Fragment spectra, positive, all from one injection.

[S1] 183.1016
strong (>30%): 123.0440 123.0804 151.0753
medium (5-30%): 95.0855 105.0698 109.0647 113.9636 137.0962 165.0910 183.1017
Assigned ions: 151.0753 C9H11O2+, 123.0804 C8H11O+, 123.0440 C7H7O2+. Composition C10H15O3+; not identified further. Elutes at 4.3 min.

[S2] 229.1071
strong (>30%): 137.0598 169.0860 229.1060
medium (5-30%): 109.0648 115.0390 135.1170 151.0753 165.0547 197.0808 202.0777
Assigned ions: 169.0860 C9H13O3+, 137.0598 C8H9O2+. C11H17O5+; most likely C11H16O5 as [M+H]+. No structure assigned. Elutes at 3.9 min.

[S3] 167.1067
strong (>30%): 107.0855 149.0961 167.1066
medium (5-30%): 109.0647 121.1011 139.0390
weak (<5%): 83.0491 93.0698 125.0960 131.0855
Peaks explained: 149.0961 C10H13O+, 107.0855 C8H11+. Composition C10H15O2+; not identified further. Elutes at 4.3 min.

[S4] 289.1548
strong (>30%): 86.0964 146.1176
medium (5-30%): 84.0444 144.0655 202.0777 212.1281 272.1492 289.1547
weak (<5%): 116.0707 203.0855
Peaks explained: 146.1176 C7H16NO2+, 86.0964 C5H12N+. C16H21N2O3+; most likely C16H20N2O3 as [M+H]+. No structure assigned. Elutes at 4.1 min.

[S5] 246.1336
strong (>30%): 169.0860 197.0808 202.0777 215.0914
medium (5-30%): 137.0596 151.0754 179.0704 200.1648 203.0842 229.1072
Peaks explained: 197.0808 C10H13O4+, 169.0860 C9H13O3+. C11H20NO5+; most likely C11H16O5 as [M+NH4]+. No structure assigned. Elutes at 4.1 min.

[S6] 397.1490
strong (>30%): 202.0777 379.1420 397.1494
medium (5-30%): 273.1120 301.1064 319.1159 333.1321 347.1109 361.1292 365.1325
C19H25O9+; most likely C19H24O9 as [M+H]+. No structure assigned. Elutes at 4.4 min.

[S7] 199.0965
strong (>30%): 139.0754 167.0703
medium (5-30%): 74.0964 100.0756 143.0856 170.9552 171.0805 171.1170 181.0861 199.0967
C10H15O4+; most likely C10H14O4 as [M+H]+. No structure assigned. Elutes at 4.2 min.

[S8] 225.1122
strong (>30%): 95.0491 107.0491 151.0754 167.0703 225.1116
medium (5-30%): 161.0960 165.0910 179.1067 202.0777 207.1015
Composition C12H17O4+; not identified further. Elutes at 4.2 min.

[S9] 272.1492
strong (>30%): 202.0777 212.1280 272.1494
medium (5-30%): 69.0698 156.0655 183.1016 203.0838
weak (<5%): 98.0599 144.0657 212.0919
Fragments: 212.1280 C11H18NO3+, 183.1016 C10H15O3+, 156.0655 C7H10NO3+. Composition C13H22NO5+; not identified further. Likely class: Carboxylic acids and derivatives. Elutes at 4.1 min.

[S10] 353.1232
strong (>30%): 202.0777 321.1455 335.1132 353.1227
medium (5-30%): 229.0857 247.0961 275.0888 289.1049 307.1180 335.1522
Fragments: 335.1132 C17H19O7+, 307.1180 C16H19O6+. C17H21O8+; most likely C17H20O8 as [M+H]+. No structure assigned. Elutes at 3.9 min.
Candidates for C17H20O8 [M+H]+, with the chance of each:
0.21 Perenniporide d, CCc1c(OC)cc2c(c1O)C(=O)CC1(OC)OC(=O)C(O)CC21O
0.79 not listed

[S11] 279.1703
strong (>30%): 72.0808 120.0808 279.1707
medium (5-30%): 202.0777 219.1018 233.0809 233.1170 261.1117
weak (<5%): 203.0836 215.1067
C15H23N2O3+; most likely C15H22N2O3 as [M+H]+. No structure assigned. Likely class: Carboxylic acids and derivatives. Elutes at 3.9 min.

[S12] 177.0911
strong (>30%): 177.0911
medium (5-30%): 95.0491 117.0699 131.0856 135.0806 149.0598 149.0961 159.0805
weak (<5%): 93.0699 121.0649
Composition C11H13O2+; not identified further. Elutes at 4.2 min.

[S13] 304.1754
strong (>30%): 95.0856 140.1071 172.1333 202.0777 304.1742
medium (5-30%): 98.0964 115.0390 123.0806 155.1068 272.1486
Peaks explained: 172.1333 C9H18NO2+, 140.1071 C8H14NO+. C14H26NO6+; most likely C14H25NO6 as [M+H]+. No structure assigned. Elutes at 4.4 min.

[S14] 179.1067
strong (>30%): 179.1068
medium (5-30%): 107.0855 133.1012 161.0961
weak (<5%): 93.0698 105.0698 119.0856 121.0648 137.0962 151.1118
Composition C11H15O2+; not identified further. Elutes at 4.2 min.

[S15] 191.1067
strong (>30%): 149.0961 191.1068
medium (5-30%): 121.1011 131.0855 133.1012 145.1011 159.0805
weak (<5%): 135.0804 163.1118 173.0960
Composition C12H15O2+; not identified further. Elutes at 3.8 min.

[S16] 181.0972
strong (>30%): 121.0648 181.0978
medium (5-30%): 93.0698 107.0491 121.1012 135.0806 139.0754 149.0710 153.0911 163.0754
Assigned ions: 149.0710 C8H9N2O+, 139.0754 C8H11O2+, 121.0648 C8H9O+, 107.0491 C7H7O+, 93.0698 C7H9+. Composition C9H13N2O2+; not identified further. Elutes at 4.0 min.

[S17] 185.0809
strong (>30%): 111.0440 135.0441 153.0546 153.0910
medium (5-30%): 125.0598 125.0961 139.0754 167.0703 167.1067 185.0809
Fragment formulas: 167.0703 C9H11O3+, 153.0546 C8H9O3+, 135.0441 C8H7O2+, 111.0440 C6H7O2+. Composition C9H13O4+; not identified further. Elutes at 4.5 min.

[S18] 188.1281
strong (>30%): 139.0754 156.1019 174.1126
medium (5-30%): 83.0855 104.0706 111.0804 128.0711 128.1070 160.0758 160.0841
C9H18NO3+; most likely C9H17NO3 as [M+H]+. No structure assigned. Likely class: Fatty Acyls. Elutes at 4.3 min.
Candidates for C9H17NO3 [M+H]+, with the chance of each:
0.34 methyl 8-amino-8-oxooctanoate, COC(=O)CCCCCCC(N)=O
0.04 9-amino-9-oxononanoic acid, NC(=O)CCCCCCCC(=O)O
0.62 not listed

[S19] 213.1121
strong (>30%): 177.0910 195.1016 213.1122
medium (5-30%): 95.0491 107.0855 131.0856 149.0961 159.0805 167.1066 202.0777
C11H17O4+; most likely C11H16O4 as [M+H]+. No structure assigned. Elutes at 4.2 min.

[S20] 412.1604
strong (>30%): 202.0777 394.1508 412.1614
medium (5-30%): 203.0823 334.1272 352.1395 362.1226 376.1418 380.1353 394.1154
Composition C19H26NO9+; not identified further. Another ion of the same compound would help confirm this. Elutes at 4.0 min.

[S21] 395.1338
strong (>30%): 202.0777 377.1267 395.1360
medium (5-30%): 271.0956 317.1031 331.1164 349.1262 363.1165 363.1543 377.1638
Not annotated. Elutes at 4.0 min.

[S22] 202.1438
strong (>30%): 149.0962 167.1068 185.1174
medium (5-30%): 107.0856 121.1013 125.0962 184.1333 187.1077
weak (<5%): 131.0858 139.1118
C10H20NO3+; most likely C10H16O3 as [M+NH4]+. No structure assigned. Likely class: Lactones. Elutes at 4.5 min.
Candidates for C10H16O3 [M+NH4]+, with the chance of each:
0.17 CC(=O)CCCCC1CCC(=O)O1 (in silico)
0.03 CC(=O)CCC1CC(=O)OC1(C)C
0.03 6,6-dimethyl-5-(2-oxopropyl)oxan-2-one, CC(=O)CC1CCC(=O)OC1(C)C
0.77 not listed

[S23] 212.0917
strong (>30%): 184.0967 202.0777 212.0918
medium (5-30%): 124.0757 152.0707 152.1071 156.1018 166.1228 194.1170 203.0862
Peaks explained: 184.0967 C9H14NO3+, 156.1018 C8H14NO2+, 152.0707 C8H10NO2+, 124.0757 C7H10NO+. Composition C10H14NO4+; not identified further. Elutes at 4.4 min.

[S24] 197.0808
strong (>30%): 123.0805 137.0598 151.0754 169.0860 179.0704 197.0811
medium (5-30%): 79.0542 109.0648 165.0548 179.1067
Fragment formulas: 169.0860 C9H13O3+, 151.0754 C9H11O2+. Composition C10H13O4+; not identified further. Elutes at 4.1 min.

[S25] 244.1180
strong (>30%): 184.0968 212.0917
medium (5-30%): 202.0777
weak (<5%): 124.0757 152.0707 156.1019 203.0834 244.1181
Main product ions: 212.0917 C10H14NO4+, 184.0968 C9H14NO3+. C11H18NO5+; most likely C11H17NO5 as [M+H]+. No structure assigned. Likely class: Carboxylic acids and derivatives. Elutes at 4.4 min.

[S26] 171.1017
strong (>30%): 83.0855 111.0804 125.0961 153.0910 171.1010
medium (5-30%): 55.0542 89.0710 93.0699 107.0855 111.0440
Assigned ions: 125.0961 C8H13O+, 83.0855 C6H11+. Composition C9H15O3+; not identified further. Elutes at 4.1 min.

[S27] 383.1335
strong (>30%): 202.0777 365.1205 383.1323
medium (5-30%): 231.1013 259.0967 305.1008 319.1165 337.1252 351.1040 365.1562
C18H23O9+; most likely C18H22O9 as [M+H]+. No structure assigned. Elutes at 4.6 min.

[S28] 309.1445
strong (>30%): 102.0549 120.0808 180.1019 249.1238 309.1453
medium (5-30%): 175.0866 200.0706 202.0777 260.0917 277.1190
C15H21N2O5+; most likely C15H20N2O5 as [M+H]+. No structure assigned. Likely class: Carboxylic acids and derivatives. Elutes at 4.1 min.
Candidates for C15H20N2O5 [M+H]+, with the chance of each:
0.49 COC(=O)CC(N)C(=O)NC(Cc1ccccc1)C(=O)OC
0.51 not listed

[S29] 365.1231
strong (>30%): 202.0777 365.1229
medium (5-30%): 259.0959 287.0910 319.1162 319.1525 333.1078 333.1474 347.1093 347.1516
Composition C18H21O8+; not identified further. Elutes at 4.4 min.

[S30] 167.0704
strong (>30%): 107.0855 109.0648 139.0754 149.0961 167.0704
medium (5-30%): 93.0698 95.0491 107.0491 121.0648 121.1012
Fragment formulas: 139.0754 C8H11O2+, 109.0648 C7H9O+, 107.0491 C7H7O+. Composition C9H11O3+; not identified further. Elutes at 4.2 min.

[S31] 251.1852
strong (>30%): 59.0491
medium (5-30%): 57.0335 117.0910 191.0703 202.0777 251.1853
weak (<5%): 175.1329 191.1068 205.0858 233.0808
C12H27O5+; most likely C12H26O5 as [M+H]+. No structure assigned. Likely class: Organooxygen compounds. Elutes at 4.3 min.
Candidates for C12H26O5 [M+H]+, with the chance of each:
0.54 Tetrapropylene glycol, CC(O)COC(C)COC(C)COC(C)CO
0.07 CC(O)COCC(C)OC(C)COCC(C)O
0.06 1-[2-[2-(2-hydroxypropoxy)propoxy]propoxy]propan-2-ol, CC(O)COCC(C)OCC(C)OCC(C)O
0.04 3-[3-[3-(3-hydroxypropoxy)propoxy]propoxy]propan-1-ol, OCCCOCCCOCCCOCCCO
0.29 not listed

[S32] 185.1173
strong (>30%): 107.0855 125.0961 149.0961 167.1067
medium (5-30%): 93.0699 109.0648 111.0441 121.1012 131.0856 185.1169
Fragment formulas: 167.1067 C10H15O2+, 149.0961 C10H13O+, 125.0961 C8H13O+, 107.0855 C8H11+. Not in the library, but it fragments like Loliolide (CC1(C)CC(O)CC2(C)OC(=O)C=C12) offset by -12.0000 = -C. 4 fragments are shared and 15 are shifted. Formula C10H16O3, [M+H]+. Treat the relationship as a lead only. Elutes at 4.5 min.

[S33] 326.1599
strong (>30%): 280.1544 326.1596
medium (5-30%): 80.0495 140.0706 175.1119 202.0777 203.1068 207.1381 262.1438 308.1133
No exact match. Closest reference: 3-Pyrrolidineacetic acid, 2-carboxy-4-[(1Z,3E,5R)-5-carboxy-1-methyl-1,3-hexadien-1-yl]-, (2S,3S,4S)-, CC(=CC=CC(C)C(=O)O)C1CNC(C(=O)O)C1CC(=O)O ([M+H]+ 312.1442), shifted by +14.0157 (+CH2). (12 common, 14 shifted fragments) Formula C16H23NO6, [M+H]+. The scaffold is a hypothesis. Elutes at 3.8 min.

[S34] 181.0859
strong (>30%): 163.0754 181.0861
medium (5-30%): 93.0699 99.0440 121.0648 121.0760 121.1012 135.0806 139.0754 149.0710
Assigned ions: 163.0754 C10H11O2+, 135.0806 C9H11O+, 121.0648 C8H9O+. Composition C10H13O3+; not identified further. Elutes at 4.0 min.

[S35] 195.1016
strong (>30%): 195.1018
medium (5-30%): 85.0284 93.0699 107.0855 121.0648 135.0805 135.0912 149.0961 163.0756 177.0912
Assigned ions: 177.0912 C11H13O2+, 149.0961 C10H13O+, 135.0805 C9H11O+, 107.0855 C8H11+, 93.0699 C7H9+, 85.0284 C4H5O2+. Composition C11H15O3+; not identified further. Elutes at 4.3 min.

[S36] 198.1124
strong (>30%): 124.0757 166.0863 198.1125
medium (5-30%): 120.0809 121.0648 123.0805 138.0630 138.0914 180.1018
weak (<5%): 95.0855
Fragments: 180.1018 C10H14NO2+, 166.0863 C9H12NO2+, 138.0914 C8H12NO+, 124.0757 C7H10NO+. Composition C10H16NO3+; not identified further. Elutes at 4.0 min.

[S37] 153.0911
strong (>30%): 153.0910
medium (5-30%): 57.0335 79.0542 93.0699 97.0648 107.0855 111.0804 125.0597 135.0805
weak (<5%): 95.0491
Composition C9H13O2+; not identified further. Elutes at 3.9 min.

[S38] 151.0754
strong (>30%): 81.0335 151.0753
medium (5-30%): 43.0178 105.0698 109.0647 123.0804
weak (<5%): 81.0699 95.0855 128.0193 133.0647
Fragments: 123.0804 C8H11O+, 109.0647 C7H9O+, 105.0698 C8H9+, 95.0855 C7H11+, 81.0335 C5H5O+, 43.0178 C2H3O+. Composition C9H11O2+; not identified further. Elutes at 4.2 min.

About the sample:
Listed for the study as a whole: Synechococcus, environmental samples
Instrument: Orbitrap Exploris 480
This injection: material: DOM extract with medium algal extract (15 ug); method: Pos mode, MS2, Orbitrap Exploris 480, C18
Data set: DOM Interlab Ring Trial LCMS - Lab 26
Keywords: LCMS, DOM, Algal, Interlab
